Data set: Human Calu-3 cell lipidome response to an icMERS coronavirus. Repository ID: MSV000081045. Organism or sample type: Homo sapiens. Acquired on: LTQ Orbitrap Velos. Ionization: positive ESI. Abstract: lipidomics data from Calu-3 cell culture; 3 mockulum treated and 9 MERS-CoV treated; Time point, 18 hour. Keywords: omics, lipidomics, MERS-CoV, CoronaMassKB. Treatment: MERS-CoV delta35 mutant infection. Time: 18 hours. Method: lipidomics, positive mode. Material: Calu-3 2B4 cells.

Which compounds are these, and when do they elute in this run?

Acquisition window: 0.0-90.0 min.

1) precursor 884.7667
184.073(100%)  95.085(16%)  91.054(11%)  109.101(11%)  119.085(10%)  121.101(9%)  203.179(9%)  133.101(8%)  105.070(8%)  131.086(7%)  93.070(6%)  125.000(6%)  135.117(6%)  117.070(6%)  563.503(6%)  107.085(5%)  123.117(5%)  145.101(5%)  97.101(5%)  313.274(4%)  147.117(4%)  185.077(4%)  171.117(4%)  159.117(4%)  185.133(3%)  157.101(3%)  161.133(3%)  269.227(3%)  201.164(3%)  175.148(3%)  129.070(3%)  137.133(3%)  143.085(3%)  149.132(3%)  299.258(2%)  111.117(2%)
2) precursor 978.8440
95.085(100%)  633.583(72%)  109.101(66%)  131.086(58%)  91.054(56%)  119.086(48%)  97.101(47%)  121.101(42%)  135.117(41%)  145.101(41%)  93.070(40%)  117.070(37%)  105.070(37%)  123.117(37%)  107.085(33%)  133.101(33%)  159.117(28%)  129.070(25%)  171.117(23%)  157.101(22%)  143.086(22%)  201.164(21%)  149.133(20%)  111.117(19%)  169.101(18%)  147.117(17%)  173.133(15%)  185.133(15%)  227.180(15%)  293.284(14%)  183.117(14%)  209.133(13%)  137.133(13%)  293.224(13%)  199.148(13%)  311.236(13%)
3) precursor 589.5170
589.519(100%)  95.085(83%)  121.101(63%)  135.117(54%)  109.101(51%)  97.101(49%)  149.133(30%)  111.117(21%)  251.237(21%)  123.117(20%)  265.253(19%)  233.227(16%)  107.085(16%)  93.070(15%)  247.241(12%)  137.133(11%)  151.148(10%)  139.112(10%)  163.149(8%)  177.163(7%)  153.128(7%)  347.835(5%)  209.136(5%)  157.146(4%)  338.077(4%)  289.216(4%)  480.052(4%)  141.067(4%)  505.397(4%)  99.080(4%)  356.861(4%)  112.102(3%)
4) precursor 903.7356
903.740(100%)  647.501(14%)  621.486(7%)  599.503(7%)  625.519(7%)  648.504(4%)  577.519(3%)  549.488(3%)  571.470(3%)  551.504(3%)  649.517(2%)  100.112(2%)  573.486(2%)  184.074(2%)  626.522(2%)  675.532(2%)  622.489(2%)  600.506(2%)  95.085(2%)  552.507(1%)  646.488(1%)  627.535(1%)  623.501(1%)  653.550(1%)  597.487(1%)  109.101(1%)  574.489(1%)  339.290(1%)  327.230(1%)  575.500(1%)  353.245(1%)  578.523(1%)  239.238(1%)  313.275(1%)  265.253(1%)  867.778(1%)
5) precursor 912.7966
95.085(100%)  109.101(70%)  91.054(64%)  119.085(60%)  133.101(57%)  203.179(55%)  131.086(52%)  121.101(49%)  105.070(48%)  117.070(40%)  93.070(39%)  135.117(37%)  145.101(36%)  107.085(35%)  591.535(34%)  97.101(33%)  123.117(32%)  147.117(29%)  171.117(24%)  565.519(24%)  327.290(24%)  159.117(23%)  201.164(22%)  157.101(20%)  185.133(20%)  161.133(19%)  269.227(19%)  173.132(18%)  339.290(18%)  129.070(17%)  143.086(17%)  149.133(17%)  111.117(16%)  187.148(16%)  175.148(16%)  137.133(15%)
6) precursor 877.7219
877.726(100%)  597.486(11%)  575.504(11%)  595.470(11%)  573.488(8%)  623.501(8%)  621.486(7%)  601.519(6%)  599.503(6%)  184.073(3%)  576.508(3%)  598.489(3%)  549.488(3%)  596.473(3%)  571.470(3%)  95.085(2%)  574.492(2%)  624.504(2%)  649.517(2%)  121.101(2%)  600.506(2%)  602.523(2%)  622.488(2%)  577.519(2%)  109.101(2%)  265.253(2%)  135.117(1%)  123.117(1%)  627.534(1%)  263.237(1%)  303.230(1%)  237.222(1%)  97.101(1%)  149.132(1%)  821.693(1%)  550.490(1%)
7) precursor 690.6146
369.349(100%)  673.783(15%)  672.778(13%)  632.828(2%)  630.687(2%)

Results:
1 (884.7667): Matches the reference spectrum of TG 53:5: C56H98O6, ion [M+NH4]+. Compound class: triacylglycerol. RT 70.08 min.
Annotated peaks: 91.054 = C7H7+ | 93.070 = C7H9+ | 95.085 = C7H11+ | 97.101 = C7H13+ | 105.070 = C8H9+ | 107.085 = C8H11+ | 109.101 = C8H13+ | 111.117 = C8H15+ | 117.070 = C9H9+ | 119.085 = C9H11+ | 121.101 = C9H13+ | 123.117 = C9H15+ | 129.070 = C10H9+ | 131.086 = C10H11+ | 133.101 = C10H13+ | 135.117 = C10H15+ | 137.133 = C10H17+ | 143.085 = C11H11+ | 145.101 = C11H13+ | 147.117 = C11H15+ | 149.132 = C11H17+ | 157.101 = C12H13+ | 159.117 = C12H15+ | 161.133 = C12H17+ | 171.117 = C13H15+ | 175.148 = C13H19+ | 184.073 = C9H12O4+• | 185.133 = C14H17+ | 201.164 = C15H21+ | 203.179 = C15H23+ | 269.227 = C20H29+ | 299.258 = C18H35O3+ | 313.274 = C19H37O3+ | 563.503 = C36H67O4+
2 (978.8440): Likely formula C63H108O6 ([M+NH4]+, ion C63H112NO6+). Likely class: Glycerolipids. RT 71.73 min.
Annotated peaks: 91.054 = C7H7+ | 93.070 = C7H9+ | 95.085 = C7H11+ | 97.101 = C7H13+ | 105.070 = C8H9+ | 107.085 = C8H11+ | 109.101 = C8H13+ | 111.117 = C8H15+ | 117.070 = C9H9+ | 119.086 = C9H11+ | 121.101 = C9H13+ | 123.117 = C9H15+ | 129.070 = C10H9+ | 131.086 = C10H11+ | 133.101 = C10H13+ | 135.117 = C10H15+ | 137.133 = C10H17+ | 143.086 = C11H11+ | 145.101 = C11H13+ | 147.117 = C11H15+ | 149.133 = C11H17+ | 157.101 = C12H13+ | 159.117 = C12H15+ | 169.101 = C13H13+ | 171.117 = C13H15+ | 173.133 = C13H17+ | 183.117 = C14H15+ | 185.133 = C14H17+ | 199.148 = C15H19+ | 201.164 = C15H21+ | 209.133 = C16H17+ | 227.180 = C17H23+ | 293.284 = C20H37O+ | 311.236 = C22H31O+ | 633.583 = C41H77O4+
3 (589.5170): Composition C38H69O4+; not identified further. Likely class: Glycerolipids. Estimated probability 0.99. RT 70.97 min.
Annotated peaks: 93.070 = C7H9+ | 95.085 = C7H11+ | 97.101 = C7H13+ | 99.080 = C6H11O+ | 107.085 = C8H11+ | 109.101 = C8H13+ | 111.117 = C8H15+ | 121.101 = C9H13+ | 123.117 = C9H15+ | 135.117 = C10H15+ | 137.133 = C10H17+ | 139.112 = C9H15O+ | 149.133 = C11H17+ | 151.148 = C11H19+ | 153.128 = C10H17O+ | 163.149 = C12H19+ | 177.163 = C13H21+ | 233.227 = C17H29+ | 247.241 = C18H31+ | 251.237 = C17H31O+ | 265.253 = C18H33O+ | 289.216 = C19H29O2+ | 589.519 = precursor
4 (903.7356): Likely formula C57H100O6 ([M+Na]+, ion C57H100NaO6+). Likely class: Glycerolipids. RT 70.31 min.
Annotated peaks: 95.085 = C7H11+ | 109.101 = C8H13+ | 184.074 = C9H12O4+• | 239.238 = C16H31O+ | 265.253 = C18H33O+ | 313.275 = C19H37O3+ | 327.230 = C20H32NaO2+ | 339.290 = C21H39O3+ | 353.245 = C22H34NaO2+ | 549.488 = C35H65O4+ | 551.504 = C35H67O4+ | 575.500 = C35H68NaO4+ | 647.501 = C41H68NaO4+ | 675.532 = C43H72NaO4+ | 903.740 = precursor
5 (912.7966): Likely formula C58H102O6 ([M+NH4]+, ion C58H106NO6+). Likely class: Glycerolipids. RT 70.81 min.
Annotated peaks: 91.054 = C7H7+ | 93.070 = C7H9+ | 95.085 = C7H11+ | 97.101 = C7H13+ | 105.070 = C8H9+ | 107.085 = C8H11+ | 109.101 = C8H13+ | 111.117 = C8H15+ | 117.070 = C9H9+ | 119.085 = C9H11+ | 121.101 = C9H13+ | 123.117 = C9H15+ | 129.070 = C10H9+ | 131.086 = C10H11+ | 133.101 = C10H13+ | 135.117 = C10H15+ | 137.133 = C10H17+ | 143.086 = C11H11+ | 145.101 = C11H13+ | 147.117 = C11H15+ | 149.133 = C11H17+ | 157.101 = C12H13+ | 159.117 = C12H15+ | 161.133 = C12H17+ | 171.117 = C13H15+ | 173.132 = C13H17+ | 175.148 = C13H19+ | 185.133 = C14H17+ | 187.148 = C14H19+ | 201.164 = C15H21+ | 203.179 = C15H23+ | 269.227 = C20H29+ | 327.290 = C20H39O3+ | 339.290 = C21H39O3+ | 565.519 = C36H69O4+ | 591.535 = C38H71O4+
6 (877.7219): Likely formula C55H98O6 ([M+Na]+, ion C55H98NaO6+). Likely class: Glycerolipids. Estimated probability 0.95. RT 70.01 min.
Annotated peaks: 95.085 = C7H11+ | 97.101 = C7H13+ | 109.101 = C8H13+ | 121.101 = C9H13+ | 123.117 = C9H15+ | 135.117 = C10H15+ | 149.132 = C11H17+ | 184.073 = C9H12O4+• | 237.222 = C16H29O+ | 263.237 = C18H31O+ | 265.253 = C18H33O+ | 303.230 = C18H32NaO2+ | 573.488 = C37H65O4+ | 595.470 = C37H64NaO4+ | 621.486 = C39H66NaO4+ | 649.517 = C41H70NaO4+ | 877.726 = precursor
7 (690.6146): cholesteryl ester; CE 20:4; C47H76O2; [M+NH4]+. RT 72.11 min.
